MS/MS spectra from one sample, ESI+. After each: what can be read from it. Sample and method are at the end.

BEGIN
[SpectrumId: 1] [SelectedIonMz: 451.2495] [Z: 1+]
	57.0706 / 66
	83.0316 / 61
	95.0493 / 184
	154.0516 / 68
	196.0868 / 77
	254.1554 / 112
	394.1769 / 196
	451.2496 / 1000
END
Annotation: No confident match or formula. Eluted at 9.6 min.

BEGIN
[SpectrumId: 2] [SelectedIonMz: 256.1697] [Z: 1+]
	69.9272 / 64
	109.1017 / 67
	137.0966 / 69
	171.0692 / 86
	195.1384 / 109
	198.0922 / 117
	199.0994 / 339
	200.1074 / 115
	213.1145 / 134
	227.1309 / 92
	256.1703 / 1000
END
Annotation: Composition C17H22NO+; not identified further. Eluted at 9.9 min.
Peak formulas, by exact mass: 109.1017 C8H13+; 137.0966 C9H13O+; 198.0922 C13H12NO+; 199.0994 C13H13NO+•; 200.1074 C13H14NO+; 213.1145 C14H15NO+•; 227.1309 C15H17NO+•; 256.1703 C17H22NO+ precursor

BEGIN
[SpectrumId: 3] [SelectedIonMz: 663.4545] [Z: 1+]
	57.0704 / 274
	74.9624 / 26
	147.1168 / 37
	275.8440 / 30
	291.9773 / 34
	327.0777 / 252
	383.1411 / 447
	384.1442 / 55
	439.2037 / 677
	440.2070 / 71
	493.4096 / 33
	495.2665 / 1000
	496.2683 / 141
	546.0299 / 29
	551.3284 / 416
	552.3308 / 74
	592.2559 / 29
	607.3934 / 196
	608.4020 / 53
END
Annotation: Tentative: Tris(2,4-di-tert-butylphenyl)phosphate (C42H63O4P, [M+H]+), CC(C)(C)c1ccc(OP(=O)(Oc2ccc(C(C)(C)C)cc2C(C)(C)C)Oc2ccc(C(C)(C)C)cc2C(C)(C)C)c(C(C)(C)C)c1, or a close isomer. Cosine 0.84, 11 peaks. Eluted at 10.3 min.
Peak formulas, by exact mass: 327.0777 C18H16O4P+; 383.1411 C22H24O4P+; 439.2037 C26H32O4P+; 495.2665 C30H40O4P+; 551.3284 C34H48O4P+; 607.3934 C38H56O4P+

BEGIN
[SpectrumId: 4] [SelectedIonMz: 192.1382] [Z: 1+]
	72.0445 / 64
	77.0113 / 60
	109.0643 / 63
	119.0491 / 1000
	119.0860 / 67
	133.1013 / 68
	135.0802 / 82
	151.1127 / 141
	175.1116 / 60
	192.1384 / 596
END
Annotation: Composition C12H18NO+; not identified further. Likely class: Benzene and substituted derivatives. Eluted at 10.8 min.
Peak formulas, by exact mass: 72.0445 C3H6NO+; 109.0643 C7H9O+; 119.0491 C8H7O+; 119.0860 C9H11+; 133.1013 C10H13+; 135.0802 C9H11O+; 151.1127 C10H15O+; 175.1116 C12H15O+; 192.1384 C12H18NO+ precursor

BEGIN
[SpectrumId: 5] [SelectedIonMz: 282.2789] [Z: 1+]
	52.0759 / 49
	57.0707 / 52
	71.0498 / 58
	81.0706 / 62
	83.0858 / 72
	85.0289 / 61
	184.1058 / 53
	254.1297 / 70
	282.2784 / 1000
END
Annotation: Composition C18H36NO+; not identified further. Possibly formed in the source. Eluted at 11.4 min.
Peak formulas, by exact mass: 57.0707 C4H9+; 71.0498 C4H7O+; 81.0706 C6H9+; 83.0858 C6H11+; 282.2784 C18H36NO+ precursor

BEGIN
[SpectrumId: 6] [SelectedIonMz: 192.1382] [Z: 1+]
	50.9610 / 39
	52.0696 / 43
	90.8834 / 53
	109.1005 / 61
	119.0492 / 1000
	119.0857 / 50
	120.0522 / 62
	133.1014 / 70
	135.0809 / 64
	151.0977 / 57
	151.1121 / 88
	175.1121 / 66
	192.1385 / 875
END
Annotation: Composition C12H18NO+; not identified further. Likely class: Benzene and substituted derivatives. Eluted at 11.5 min.
Peak formulas, by exact mass: 109.1005 C8H13+; 119.0492 C8H7O+; 119.0857 C9H11+; 133.1014 C10H13+; 135.0809 C9H11O+; 151.1121 C10H15O+; 175.1121 C12H15O+; 192.1385 C12H18NO+ precursor

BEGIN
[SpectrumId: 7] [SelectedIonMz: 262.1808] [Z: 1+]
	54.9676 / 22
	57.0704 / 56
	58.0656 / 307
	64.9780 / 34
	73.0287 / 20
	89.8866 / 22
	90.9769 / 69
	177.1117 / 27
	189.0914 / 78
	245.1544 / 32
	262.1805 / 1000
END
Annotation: Composition C16H24NO2+; not identified further. Eluted at 11.8 min.
Peak formulas, by exact mass: 57.0704 C4H9+; 58.0656 C3H8N+; 73.0287 C3H5O2+; 189.0914 C12H13O2+; 245.1544 C16H21O2+; 262.1805 C16H24NO2+ precursor

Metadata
MS platform: Q Exactive
Preparation in this study: Methanol extraction of cultures; C18 reversed-phase UHPLC, Thermo Q Exactive, positive polarity data-dependent LC-MS/MS.
Sample: run type: medium control
Dataset: Cheese culture extracts 20190516
